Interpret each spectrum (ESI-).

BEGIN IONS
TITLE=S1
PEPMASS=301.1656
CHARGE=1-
59.0139 100 C2H3O2-
87.0086 23 C3H3O3-
113.0613 25 C6H9O2-
148.0882 18
245.8836 19
301.1668 26 C15H25O6- precursor
END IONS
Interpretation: Composition C15H25O6-; not identified further. Retention 413 s. Collision energy 30.

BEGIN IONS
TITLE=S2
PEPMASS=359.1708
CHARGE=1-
59.0139 100 C2H3O2-
72.9648 11
87.0088 13 C3H3O3-
346.7200 9
END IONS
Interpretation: Composition C17H27O8-; not identified further. Retention 408 s. Collision energy 30.

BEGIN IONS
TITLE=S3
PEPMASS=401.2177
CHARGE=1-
59.0138 100 C2H3O2-
73.0297 16 C3H5O2-
113.0609 17 C6H9O2-
136.8738 17
143.0715 20 C7H11O3-
END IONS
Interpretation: Composition C20H33O8-; not identified further. Retention 416 s. Collision energy 30.

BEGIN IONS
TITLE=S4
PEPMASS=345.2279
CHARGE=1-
59.0138 100 C2H3O2-
87.0089 14 C3H3O3-
169.8759 12
268.1530 15
304.8947 14
END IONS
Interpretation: Composition C18H33O6-; not identified further. Retention 412 s. Collision energy 30.

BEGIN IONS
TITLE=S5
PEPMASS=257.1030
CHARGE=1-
59.0139 41 C2H3O2-
62.9162 27
73.0299 38 C3H5O2-
83.0501 33 C5H7O-
87.0088 52 C3H3O3-
97.0655 35 C6H9O-
153.0918 49 C9H13O2-
257.1034 100 C12H17O6- precursor
END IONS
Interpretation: Composition C12H17O6-; not identified further. Retention 416 s. Collision energy 30.
Structure candidates for C12H18O6 [M-H]-, most likely first: CC1(O)C2(O)C(O)CC3C4C2CC(O)C3(O)C41O, p=13%; dipropanoyl hexanedioate, CCC(=O)OC(=O)CCCCC(=O)OC(=O)CC, p=4%; none of these, p=83%

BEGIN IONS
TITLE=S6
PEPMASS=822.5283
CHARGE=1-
91.0684 10
239.2018 100 C15H27O2-
241.2187 12
253.2174 23 C16H29O2-
257.2274 13 C19H29-
287.2028 36
290.9588 12
301.2175 64 C20H29O2-
645.3483 15
748.4957 39
END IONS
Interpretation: [M+CH3COO]- of PC 35:6, C43H74NO8P (rule-based lipid annotation). Only the total of carbons and double bonds is known. Retention 413 s. Collision energy 30.

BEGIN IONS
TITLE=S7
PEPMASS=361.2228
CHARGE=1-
57.0349 20 C3H5O-
59.0138 100 C2H3O2-
87.0088 14 C3H3O3-
END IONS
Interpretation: Composition C18H33O7-; not identified further. Retention 413 s. Collision energy 30.

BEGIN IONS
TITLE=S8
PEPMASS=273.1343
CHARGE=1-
57.0351 18 C3H5O-
59.0139 82 C2H3O2-
72.9405 16
87.0088 30 C3H3O3-
113.0605 25 C6H9O2-
213.0768 69 C10H13O5- (loss of C3H8O)
237.9919 17
273.1355 100 C13H21O6- precursor
END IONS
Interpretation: Composition C13H21O6-; not identified further. Retention 411 s. Collision energy 30.

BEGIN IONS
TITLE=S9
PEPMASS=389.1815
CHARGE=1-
59.0138 100 C2H3O2-
87.0085 10 C3H3O3-
212.8285 7
231.1100 5
239.8179 7
END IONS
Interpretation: Composition C18H29O9-; not identified further. Retention 408 s. Collision energy 30.

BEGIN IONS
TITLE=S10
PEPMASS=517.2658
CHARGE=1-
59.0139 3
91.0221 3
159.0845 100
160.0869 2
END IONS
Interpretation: No annotation. Retention 409 s. Collision energy 30.

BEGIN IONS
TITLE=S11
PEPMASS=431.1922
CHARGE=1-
57.0347 30 C3H5O-
59.0140 100 C2H3O2-
87.0088 39 C3H3O3-
113.0613 31 C6H9O2-
127.8816 25
156.1776 22
230.1292 23
END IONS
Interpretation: Composition C20H31O10-; not identified further. Retention 412 s. Collision energy 30.

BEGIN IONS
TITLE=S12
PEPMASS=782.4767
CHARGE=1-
140.0119 9 C2H7NO4P-
203.1811 5 C15H23-
257.2271 25 C19H29-
301.2177 100 C20H29O2-
302.2220 6
307.2603 4
344.3700 4
498.2604 4
572.0629 4
686.4727 4
END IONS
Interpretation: PE 20:5_20:5, C45H70NO8P, [M-H]-; phosphatidylethanolamine by its class-specific fragments. Retention 416 s. Collision energy 30.

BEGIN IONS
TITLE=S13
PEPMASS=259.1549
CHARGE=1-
55.9767 14
57.0347 27 C3H5O-
59.0139 59 C2H3O2-
87.0086 100 C3H3O3-
143.0716 20 C7H11O3-
226.0955 19
259.1554 45 C13H23O5- precursor
END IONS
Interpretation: Composition C13H23O5-; not identified further. Retention 413 s. Collision energy 30.

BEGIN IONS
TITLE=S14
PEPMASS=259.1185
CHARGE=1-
57.0348 20 C3H5O-
59.0138 80 C2H3O2-
73.0297 15 C3H5O2-
87.0084 88 C3H3O3-
99.0455 22 C5H7O2-
117.1097 12
259.1188 100 C12H19O6- precursor
END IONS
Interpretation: Composition C12H19O6-; not identified further. Retention 411 s. Collision energy 30.

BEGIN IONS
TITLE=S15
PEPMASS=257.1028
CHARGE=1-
57.0345 57 C3H5O-
59.0139 73 C2H3O2-
87.0089 100 C3H3O3-
97.0660 48 C6H9O-
132.8518 49
137.0611 80 C8H9O2-
153.0922 94 C9H13O2-
213.1143 61
213.1493 51
238.7697 40
END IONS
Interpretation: Composition C12H17O6-; not identified further. Retention 410 s. Collision energy 30.

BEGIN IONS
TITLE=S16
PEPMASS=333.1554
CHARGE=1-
59.0139 100 C2H3O2-
87.0089 42 C3H3O3-
97.0662 21 C6H9O-
113.0610 34 C6H9O2-
END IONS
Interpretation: Composition C15H25O8-; not identified further. Retention 411 s. Collision energy 30.

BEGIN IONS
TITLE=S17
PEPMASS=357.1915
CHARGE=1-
57.0347 30 C3H5O-
59.0139 100 C2H3O2-
59.9642 25
87.0091 48 C3H3O3-
88.0998 24
143.0715 48 C7H11O3-
198.8813 24
304.1130 31
357.1929 40 C18H29O7- precursor
END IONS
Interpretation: Composition C18H29O7-; not identified further. Retention 408 s. Collision energy 30.

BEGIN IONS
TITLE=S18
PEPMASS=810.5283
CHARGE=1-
225.1868 28 C14H25O2-
249.1863 23 C16H25O2-
251.2010 45 C16H27O2-
253.2183 22
257.2277 21 C19H29-
277.2171 36 C18H29O2-
279.2328 36 C18H31O2-
301.2175 100 C20H29O2-
303.2335 53 C20H31O2-
736.4932 25 C41H71NO8P- (loss of C3H6O2)
END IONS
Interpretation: phosphatidylcholine; PC 34:5; C42H74NO8P; [M+CH3COO]-. Retention 409 s. Collision energy 30.

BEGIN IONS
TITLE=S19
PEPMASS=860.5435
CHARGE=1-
168.0429 6 C4H11NO4P-
224.0692 4
257.2274 10 C19H29-
277.2173 100 C18H29O2-
278.2203 5
301.2173 57 C20H29O2-
302.2207 3
502.2931 5 C25H45NO7P-
786.5085 17 C45H73NO8P- (loss of C3H6O2)
787.5127 3
END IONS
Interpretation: phosphatidylcholine; PC 18:3_20:5; C46H76NO8P; [M+CH3COO]-. Retention 411 s. Collision energy 30.

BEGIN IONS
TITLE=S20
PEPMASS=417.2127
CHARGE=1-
59.0138 100 C2H3O2-
97.0663 11 C6H9O-
112.9861 11
113.0604 12 C6H9O2-
114.0002 11
199.0481 13
END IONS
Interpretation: Composition C20H33O9-; not identified further. Retention 413 s. Collision energy 30.

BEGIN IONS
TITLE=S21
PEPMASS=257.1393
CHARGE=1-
57.0346 33 C3H5O-
69.0564 31
73.0294 34 C3H5O2-
87.0089 62 C3H3O3-
153.0927 73 C9H13O2-
219.2419 25
257.1395 100 C13H21O5- precursor
END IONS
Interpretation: Composition C13H21O5-; not identified further. Retention 411 s. Collision energy 30.

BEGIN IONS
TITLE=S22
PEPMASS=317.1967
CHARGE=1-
57.0347 31 C3H5O-
59.0139 100 C2H3O2-
87.0089 48 C3H3O3-
95.0508 16 C6H7O-
99.0452 47 C5H7O2-
113.0607 20 C6H9O2-
143.0714 19 C7H11O3-
317.1991 28 C16H29O6- precursor
END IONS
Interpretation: Composition C16H29O6-; not identified further. Retention 409 s. Collision energy 30.

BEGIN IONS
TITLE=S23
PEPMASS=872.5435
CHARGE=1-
168.0435 8 C4H11NO4P-
257.2276 13 C19H29-
287.2025 9 C19H27O2-
289.2176 100 C19H29O2-
301.2180 69 C20H29O2-
303.2337 13 C20H31O2-
514.2973 9
778.5275 7
798.5110 23
867.2779 7
END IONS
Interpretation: Fragments are those of a phosphatidylcholine. Mass fits PC 19:4_20:5, C47H76NO8P, as [M+CH3COO]-. Chain lengths come from the fragments; sn-positions and double-bond positions are open. Retention 408 s. Collision energy 30.

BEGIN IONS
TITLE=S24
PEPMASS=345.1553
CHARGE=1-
59.0138 100 C2H3O2-
87.0085 22 C3H3O3-
108.9347 15
113.0608 21 C6H9O2-
206.7991 20
345.1528 34 C16H25O8- precursor
END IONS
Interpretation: Best ion formula, uncertain: C16H25O8-. Retention 416 s. Collision energy 30.

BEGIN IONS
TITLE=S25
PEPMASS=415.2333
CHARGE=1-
59.0139 100 C2H3O2-
77.9294 15
87.0090 28 C3H3O3-
113.0605 19 C6H9O2-
130.0165 16
163.1989 15
242.1001 16
272.0811 19
END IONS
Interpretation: Composition C21H35O8-; not identified further. Retention 413 s. Collision energy 30.

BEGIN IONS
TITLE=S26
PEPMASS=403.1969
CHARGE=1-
59.0137 100 C2H3O2-
97.0658 27 C6H9O-
113.0608 40 C6H9O2-
122.8405 18
127.0821 16
239.9651 18
403.2007 23 C19H31O9- precursor
END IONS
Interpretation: Composition C19H31O9-; not identified further. Retention 408 s. Collision energy 30.

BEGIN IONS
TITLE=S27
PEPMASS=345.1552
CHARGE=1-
59.0138 100 C2H3O2-
75.0441 19
87.0089 36 C3H3O3-
97.0666 23 C6H9O-
101.0259 17
113.0613 35 C6H9O2-
124.8333 17
END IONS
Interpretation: Composition C16H25O8-; not identified further. Retention 410 s. Collision energy 30.

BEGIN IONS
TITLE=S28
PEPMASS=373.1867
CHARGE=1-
57.0346 22 C3H5O-
59.0138 100 C2H3O2-
87.0087 17 C3H3O3-
113.0609 16 C6H9O2-
143.0728 20
168.9477 16
313.1697 18
END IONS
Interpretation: Composition C18H29O8-; not identified further. Retention 414 s. Collision energy 30.

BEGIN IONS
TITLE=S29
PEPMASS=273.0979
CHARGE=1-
53.0097 17
57.0345 29 C3H5O-
59.0138 100 C2H3O2-
87.0089 60 C3H3O3-
157.0276 17
169.0869 22 C9H13O3-
213.0775 76 C10H13O5- (loss of C2H4O2)
273.0981 57 C12H17O7- precursor
END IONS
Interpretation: Composition C12H17O7-; not identified further. Retention 410 s. Collision energy 30.

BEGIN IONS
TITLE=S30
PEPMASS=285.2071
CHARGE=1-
59.0140 74 C2H3O2-
75.8995 25
121.0299 30 C7H5O2-
285.2076 100 C16H29O4- precursor
END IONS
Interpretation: Composition C16H29O4-; not identified further. Retention 413 s. Collision energy 30.

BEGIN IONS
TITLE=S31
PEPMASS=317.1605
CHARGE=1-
57.0347 16 C3H5O-
59.0139 100 C2H3O2-
65.9148 15
67.9229 15
87.0090 41 C3H3O3-
94.8712 14
99.0454 62 C5H7O2-
113.0611 30 C6H9O2-
123.0139 17
END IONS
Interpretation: Composition C15H25O7-; not identified further. Retention 411 s. Collision energy 30.

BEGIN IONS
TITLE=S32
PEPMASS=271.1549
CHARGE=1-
59.0140 75 C2H3O2-
86.1009 61
87.0086 100 C3H3O3-
183.1026 77 C10H15O3- (loss of C4H8O2)
END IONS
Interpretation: Composition C14H23O5-; not identified further. Retention 409 s. Collision energy 30.

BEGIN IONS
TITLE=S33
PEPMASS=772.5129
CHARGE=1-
211.1730 23
241.2169 41 C15H29O2-
249.1862 98 C16H25O2-
251.2016 100 C16H27O2-
279.2338 42 C18H31O2-
698.4776 47 C38H69NO8P- (loss of C3H6O2)
END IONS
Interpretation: Level 3: PC 15:0_16:3 | C39H72NO8P | [M+CH3COO]-. Retention 414 s. Collision energy 30.

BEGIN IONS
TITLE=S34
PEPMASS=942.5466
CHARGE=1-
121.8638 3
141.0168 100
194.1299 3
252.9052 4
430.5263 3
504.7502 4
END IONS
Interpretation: Unassigned. Retention 416 s. Collision energy 30.

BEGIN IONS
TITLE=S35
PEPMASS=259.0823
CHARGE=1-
56.9495 14
59.0139 60 C2H3O2-
73.0298 19 C3H5O2-
87.0086 100 C3H3O3-
99.0456 28 C5H7O2-
143.0350 15 C6H7O4-
END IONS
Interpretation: Composition C11H15O7-; not identified further. Retention 415 s. Collision energy 30.

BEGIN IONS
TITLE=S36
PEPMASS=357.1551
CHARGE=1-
59.0138 100 C2H3O2-
87.0090 29 C3H3O3-
143.0719 21 C7H11O3-
226.2400 23
END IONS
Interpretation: Composition C17H25O8-; not identified further. Retention 412 s. Collision energy 30.

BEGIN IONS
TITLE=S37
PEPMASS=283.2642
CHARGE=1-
83.0501 1 C5H7O-
99.0452 1 C5H7O2-
283.2644 100 C18H35O2- precursor
END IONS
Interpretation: Composition C18H35O2-; not identified further. Class: Fatty Acyls. May be an in-source fragment. Retention 412 s. Collision energy 30.

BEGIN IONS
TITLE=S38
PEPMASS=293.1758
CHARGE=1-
193.1605 100 C13H21O-
218.9664 37
249.1850 67 C16H25O2- (loss of CO2)
259.1943 36
END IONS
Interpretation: Composition C17H25O4-; not identified further. Retention 412 s. Collision energy 30.

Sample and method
Species: Caenorhabditis elegans
Instrument: Thermo Orbitrap ID-X Tribrid
Preparation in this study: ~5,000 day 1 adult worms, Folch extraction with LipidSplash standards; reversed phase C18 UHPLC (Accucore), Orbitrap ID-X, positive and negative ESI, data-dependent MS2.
Time: day 1 adult
Genotype: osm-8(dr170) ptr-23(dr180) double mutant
Material: whole worms (day 1 adults)
Medium: NGM plates with OP50, 51 mM NaCl
Method: negative mode lipidomics, C18
Dataset: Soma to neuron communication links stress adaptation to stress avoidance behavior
